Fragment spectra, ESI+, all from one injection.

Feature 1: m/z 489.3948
33-100%: 429.371 [C29H49O2+],489.395 [precursor] | 8-33%: 177.091 [C11H13O2+] | 0-8%: 149.096 [C10H13O+],165.093,191.146,237.090,373.307,401.368,411.362 [C29H47O+]
Assignment: Composition C31H53O4+; not identified further. It comes off at 349 s.

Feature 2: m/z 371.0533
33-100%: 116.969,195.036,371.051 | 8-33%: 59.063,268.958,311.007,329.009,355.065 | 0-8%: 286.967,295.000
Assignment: Unassigned. It comes off at 195 s.

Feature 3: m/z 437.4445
33-100%: 100.113 [C6H14N+],437.447 [precursor] | 8-33%: 256.961,377.298,419.384 | 0-8%: 59.064,83.087,325.225,377.282,420.334
Assignment: Likely formula C28H56N2O ([M+H]+, ion C28H57N2O+). It comes off at 278 s.

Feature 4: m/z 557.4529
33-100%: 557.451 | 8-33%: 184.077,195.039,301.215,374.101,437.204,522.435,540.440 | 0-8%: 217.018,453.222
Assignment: No confident match or formula. It comes off at 144 s.

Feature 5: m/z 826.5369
33-100%: 826.530 [precursor] | 8-33%: 643.469,767.465 [C43H69NaO8P+] | 0-8%: 146.981 [C2H5NaO4P+],184.072 [C10H11NNaO+],621.490,767.518,768.545,808.586
Assignment: Likely formula C46H78NO8P ([M+Na]+, ion C46H78NNaO8P+). Class: Glycerophospholipids. It comes off at 343 s.

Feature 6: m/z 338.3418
33-100%: 338.342 [precursor] | 8-33%: 303.303 [C22H39+],321.315 [C22H41O+] | 0-8%: 69.071,83.086 [C6H11+],95.086 [C7H11+],97.102 [C7H13+],121.101 [C9H13+],135.117 [C10H15+],149.133 [C11H17+]
Assignment: Composition C22H44NO+; not identified further. Class: Fatty Acyls. It comes off at 274 s.

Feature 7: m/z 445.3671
33-100%: 445.368 [precursor] | 8-33%: 137.061,385.349 [C27H45O+],403.352,417.375 [C28H49O2+],427.356 [C29H47O2+] | 0-8%: 151.073,193.124,203.149,399.358
Assignment: Composition C29H49O3+; not identified further. Class: Prenol lipids. It comes off at 301 s.
Candidates for C29H48O3 [M+H]+, with the chance of each: 0.17 CC(=O)Oc1cc(C)c2c(c1)CCC(C)(CCCC(C)CCCC(C)CCCC(C)C)O2 | 0.05 CC(=CCC1=C(C)C(=O)C2(C)OC2(C)C1=O)CCCC(C)CCCC(C)CCCC(C)C | 0.03 Cc1c(C)c2c(c(C)c1O)CC(=O)C(C)(CCCC(C)CCCC(C)CCCC(C)C)O2 | 0.75 not listed

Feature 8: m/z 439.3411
33-100%: 333.315 [C23H41O+],351.326 [C23H43O2+],439.343 [precursor] | 8-33%: 315.306 [C23H39+],361.310 [C24H41O2+],377.343 [C25H45O2+],379.321 [C24H43O3+],395.355 [C25H47O3+] | 0-8%: 335.334 [C23H43O+],421.334 [C26H45O4+]
Assignment: Composition C26H47O5+; not identified further. It comes off at 244 s.

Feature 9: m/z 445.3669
33-100%: 445.367 [precursor] | 8-33%: 139.075 [C8H11O2+],307.302 [C21H39O+] | 0-8%: 163.148 [C12H19+],165.091 [C10H13O2+],193.088,289.290 [C21H37+],417.374 [C28H49O2+],427.355 [C29H47O2+],428.377
Assignment: Composition C29H49O3+; not identified further. It comes off at 344 s.

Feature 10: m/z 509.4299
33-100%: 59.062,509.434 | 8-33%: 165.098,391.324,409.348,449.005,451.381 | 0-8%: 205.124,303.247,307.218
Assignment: No confident match or formula. It comes off at 339 s.

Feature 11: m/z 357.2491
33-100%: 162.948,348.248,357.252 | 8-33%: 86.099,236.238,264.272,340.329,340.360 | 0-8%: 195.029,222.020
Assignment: No confident match or formula. It comes off at 310 s.

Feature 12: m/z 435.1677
33-100%: 183.042,229.002 [C5H11O6P2+],435.171 [precursor] | 8-33%: 117.009,147.020 [C5H8O3P+],165.032 [C5H10O4P+],379.111 | 0-8%: 83.049 [C5H7O+],195.035,375.000
Assignment: Likely formula C19H32O7P2 ([M+H]+, ion C19H33O7P2+). Class: Benzene and substituted derivatives. It comes off at 122 s.
Candidates for C19H32O7P2 [M+H]+, with the chance of each: 0.20 CC(C)(C)c1ccc(OP2OCC(CO)(COP(O)O)CO2)c(C(C)(C)C)c1 (in silico) | 0.80 not listed

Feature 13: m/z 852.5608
33-100%: 575.505 [C37H67O4+] | 8-33%: 835.535 [C43H80O13P+],852.559 [precursor] | 0-8%: 184.073,834.605
Assignment: Likely formula C43H79O13P ([M+NH4]+, ion C43H83NO13P+). Class: Glycerophospholipids. It comes off at 320 s.

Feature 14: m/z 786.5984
33-100%: 786.598 [precursor] | 8-33%: 184.074 [C5H15NO4P+],728.526 [C40H75NO8P+] | 0-8%: 601.486,723.548,724.537,726.516,727.432,768.505,768.561
Assignment: Level 3: PC 36:2 | C44H84NO8P | [M+H]+. It comes off at 322 s.

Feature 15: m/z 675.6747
33-100%: 338.342 [C22H44NO+] | 8-33%: 321.314 [C22H41O+],675.673 [precursor] | 0-8%: 184.072,185.076,303.304 [C22H39+]
Assignment: Composition C44H87N2O2+; not identified further. Class: Fatty Acyls. It comes off at 276 s.

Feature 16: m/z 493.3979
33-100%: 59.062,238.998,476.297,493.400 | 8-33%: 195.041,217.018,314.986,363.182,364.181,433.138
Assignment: No annotation. It comes off at 278 s.

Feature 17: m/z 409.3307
33-100%: 409.330 [precursor] | 8-33%: 151.075 [C9H11O2+],165.091 [C10H13O2+],177.092 [C11H13O2+] | 0-8%: 57.072,163.076 [C10H11O2+],179.107 [C11H15O2+],191.106 [C12H15O2+],265.183,391.323 [C25H43O3+]
Assignment: The ion is best explained as C25H45O4+. It comes off at 124 s.

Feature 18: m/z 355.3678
33-100%: 338.342 [C22H44NO+] | 8-33%: 303.304,321.316 | 0-8%: 57.072,69.071,83.087,97.101,121.101,135.117,149.132
Assignment: Best ion formula, uncertain: C22H47N2O+. It comes off at 277 s.

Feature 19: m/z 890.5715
33-100%: 613.520 [C40H69O4+] | 8-33%: 873.547 [C46H82O13P+],890.572 [precursor] | 0-8%: 327.288 [C20H39O3+]
Assignment: Likely formula C46H81O13P ([M+NH4]+, ion C46H85NO13P+). Class: Glycerophospholipids. It comes off at 337 s.

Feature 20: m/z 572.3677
33-100%: 572.370 [precursor] | 8-33%: 184.073 [C5H15NO4P+],513.227 | 0-8%: 104.108,232.984 [C7H6O7P+],295.228 [C18H31O3+],513.256,514.224,514.270,554.357
Assignment: lysophosphatidylcholine; LPC 22:4; C30H54NO7P; [M+H]+. The chain is known only by its carbons and double bonds. It comes off at 118 s.

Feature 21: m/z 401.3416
33-100%: 401.341 [precursor] | 8-33%: 383.330 [C27H43O+] | 0-8%: 121.102 [C9H13+],173.093,177.128 [C12H17O+],199.150,229.160 [C16H21O+],253.192,296.947,365.324
Assignment: Composition C27H45O2+; not identified further. Class: Steroids and steroid derivatives. It comes off at 230 s.
Candidates for C27H44O2 [M+H]+, with the chance of each: 0.35 alfacalcidol, C=C1C(=CC=C2CCCC3(C)C2CCC3C(C)CCCC(C)C)CC(O)CC1O | 0.16 cholesta-5,7-dien-3beta,25-diol, CC(CCCC(C)(C)O)C1CCC2C3=CC=C4CC(O)CCC4(C)C3CCC21C | 0.05 7-Dehydrocholesterol 5,6-oxide, CC(C)CCCC(C)C1CCC2C3=CC4OC45CC(O)CCC5(C)C3CCC21C | 0.44 not listed

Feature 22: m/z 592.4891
33-100%: 557.457 [C36H61O4+],575.466 [C36H63O5+] | 8-33%: 279.229,403.359 [C27H47O2+],461.361 [C29H49O4+],539.440,592.490 [precursor] | 0-8%: 389.340 [C26H45O2+],475.382,521.445
Assignment: Likely formula C36H62O5 ([M+NH4]+, ion C36H66NO5+). It comes off at 162 s.

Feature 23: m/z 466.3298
33-100%: 294.315 [C20H40N+],466.328 [precursor] | 8-33%: 312.325 [C20H42NO+],448.314 | 0-8%: 155.011 [C3H8O5P+],392.295 [C20H43NO4P+],403.355,423.279,423.305,431.349
Assignment: Likely formula C23H48NO6P ([M+H]+, ion C23H49NO6P+). Class: Glycerophospholipids. It comes off at 178 s.

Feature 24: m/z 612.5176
33-100%: 559.473 [C36H63O4+],577.484 [C36H65O5+],595.491 [C36H67O6+] | 8-33%: 279.233 [C18H31O2+],391.358 [C26H47O2+],405.372 [C27H49O2+],435.347,612.521 [precursor] | 0-8%: 375.363 [C26H47O+],541.462 [C36H61O3+]
Assignment: Likely formula C36H66O6 ([M+NH4]+, ion C36H70NO6+). It comes off at 145 s.

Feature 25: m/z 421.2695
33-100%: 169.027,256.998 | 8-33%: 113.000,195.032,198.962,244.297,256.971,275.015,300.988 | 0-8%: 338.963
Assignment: No annotation. It comes off at 203 s.

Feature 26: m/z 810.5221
33-100%: 625.517,810.524 [precursor] | 8-33%: 616.182 | 0-8%: 184.073,339.288 [C21H39O3+],557.167,751.432,792.619
Assignment: Fragments are those of a phosphatidylserine. Mass fits PS 38:5, C44H76NO10P, as [M+H]+. It comes off at 333 s.

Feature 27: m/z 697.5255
33-100%: 638.452 [C34H66NNaO6P+],697.526 [precursor] | 8-33%: 514.458 | 0-8%: 146.982,474.466,695.298
Assignment: [M+Na]+ of SM 32:1;O2, C37H75N2O6P. It comes off at 309 s.

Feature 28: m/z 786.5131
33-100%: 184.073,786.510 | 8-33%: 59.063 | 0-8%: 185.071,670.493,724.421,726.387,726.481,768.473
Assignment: No annotation. It comes off at 263 s.

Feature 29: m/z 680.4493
33-100%: 680.449 [precursor] | 8-33%: 184.075 [C5H15NO4P+],663.452 | 0-8%: 495.271 [C23H44O9P+],551.332 [C27H52O9P+],607.386,607.420,620.169,622.407 [C31H61NO9P+],662.448
Assignment: Composition C34H67NO10P+; not identified further. Class: Glycerophospholipids. It comes off at 156 s.

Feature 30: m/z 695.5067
33-100%: 695.508 [precursor] | 8-33%: 512.442,580.533,636.436 [C34H64NNaO6P+] | 0-8%: 59.064,146.983,338.342,472.449,490.461,501.352
Assignment: [M+Na]+ of SM 32:2;O2, C37H73N2O6P. It comes off at 276 s.

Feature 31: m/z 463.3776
33-100%: 403.357 [C27H47O2+],445.369 [C29H49O3+],463.376 [precursor] | 8-33%: 125.061 [C7H9O2+],127.038 [C6H7O3+],165.092 [C10H13O2+],177.090,337.343,427.356 [C29H47O2+],428.370
Assignment: Composition C29H51O4+; not identified further. It comes off at 302 s.
Candidates for C29H50O4 [M+H]+, with the chance of each: 0.21 Alpha-Tocospiro A, CC(=O)C1(O)C(C)=C(C)C(=O)C12CCC(C)(CCCC(C)CCCC(C)CCCC(C)C)O2 | 0.13 CC(=O)C12OC(C)(CCCC(C)CCCC(C)CCCC(C)C)CCC1(O)C(=O)C(C)=C2C | 0.07 CC1=C2CCC(C)(CCCC(C)CCCC(C)CCCC(C)C)OC23OC3(C)C(C)(O)C1=O | 0.04 CC(=O)OCC(C)CCCC(C)C1CC(O)C2C3CCC4CC(O)CCC4(C)C3CCC12C | 0.03 CC1=C(C)C(=O)C2(CCC(C)(CCCC(C)CCCC(C)CCCC(C)C)O2)C(C)(O)C1=O | 0.52 not listed

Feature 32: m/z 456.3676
33-100%: 333.315 [C23H41O+],351.325 [C23H43O2+],439.342 [C26H47O5+],456.368 [precursor] | 8-33%: 315.305 [C23H39+],361.310 [C24H41O2+],379.320 [C24H43O3+],395.352 [C25H47O3+],421.332 [C26H45O4+] | 0-8%: 317.320 [C23H41+]
Assignment: Likely formula C26H46O5 ([M+NH4]+, ion C26H50NO5+). Class: Fatty Acyls. It comes off at 245 s.
Candidates for C26H46O5 [M+NH4]+, with the chance of each: 0.46 CCCCCCCCCCCCCCCCCC=C1CC(CO)(COC(C)=O)OC1=O | 0.54 not listed

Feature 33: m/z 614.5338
33-100%: 281.247 [C18H33O2+],299.258 [C18H35O3+],317.268 [C18H37O4+] | 8-33%: 245.226 [C18H29+],263.238 [C18H31O+],561.483,579.494,597.509 [C36H69O6+],614.539 [precursor] | 0-8%: 415.256
Assignment: Likely formula C36H68O6 ([M+NH4]+, ion C36H72NO6+). It comes off at 176 s.

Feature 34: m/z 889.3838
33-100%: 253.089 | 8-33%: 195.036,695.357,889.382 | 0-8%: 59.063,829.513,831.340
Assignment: Not annotated. It comes off at 163 s.

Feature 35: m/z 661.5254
33-100%: 184.074 [C5H15NO4P+],661.527 [precursor] | 0-8%: 86.097,125.000,643.300,643.516,659.381
Assignment: [M+H]+ of SM 31:1;O2, C36H73N2O6P (rule-based lipid annotation). It comes off at 286 s.

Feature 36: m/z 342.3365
33-100%: 325.309 [C21H41O2+] | 8-33%: 213.186 [C13H25O2+],255.232 [C16H31O2+],289.290 [C21H37+],307.302 [C21H39O+],342.336 [precursor] | 0-8%: 153.127 [C10H17O+],199.168,227.200 [C14H27O2+],241.222
Assignment: Composition C21H44NO2+; not identified further. It comes off at 249 s.
Candidates for C21H40O2 [M+NH4]+, with the chance of each: 0.12 10-[(1R,2S)-2-octylcyclopropyl]decanoic acid, CCCCCCCCC1CC1CCCCCCCCCC(=O)O | 0.88 not listed

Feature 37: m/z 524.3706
33-100%: 184.074 [C5H15NO4P+],524.370 [precursor] | 8-33%: 104.108 [C5H14NO+],506.361 [C26H53NO6P+] | 0-8%: 86.097 [C5H12N+],125.000 [C2H6O4P+],258.110,341.304 [C21H41O3+],447.284,522.695
Assignment: lysophosphatidylcholine; LPC 18:0; C26H54NO7P; [M+H]+. The spectrum gives chain length, not branching or attachment site. It comes off at 144 s.

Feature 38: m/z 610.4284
33-100%: 151.075 [C9H11O2+],417.373 [C28H49O2+],610.431 [precursor] | 8-33%: 482.374 [C32H50O3+•],557.383 [C34H53O6+] | 0-8%: 175.075 [C11H11O2+],194.070,441.375 [C30H49O2+],593.413,593.481
Assignment: Likely formula C34H56O8 ([M+NH4]+, ion C34H60NO8+). Class: Prenol lipids. It comes off at 186 s.
Candidates for C34H56O8 [M+NH4]+, with the chance of each: 0.19 Cc1c(OC2OC(C(=O)O)C(O)C(O)C2O)cc2c(c1C)OC(C)(CCCC(C)CCCC(C)CCCC(C)C)CC2 (in silico) | 0.81 not listed

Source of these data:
Organism: Homo sapiens
Treatment: electroconvulsive therapy
Material: blood plasma
Method: QTOF positive mode
Clinical group: treatment-resistant depression
Time: about 3 weeks, before tenth ECT
Study: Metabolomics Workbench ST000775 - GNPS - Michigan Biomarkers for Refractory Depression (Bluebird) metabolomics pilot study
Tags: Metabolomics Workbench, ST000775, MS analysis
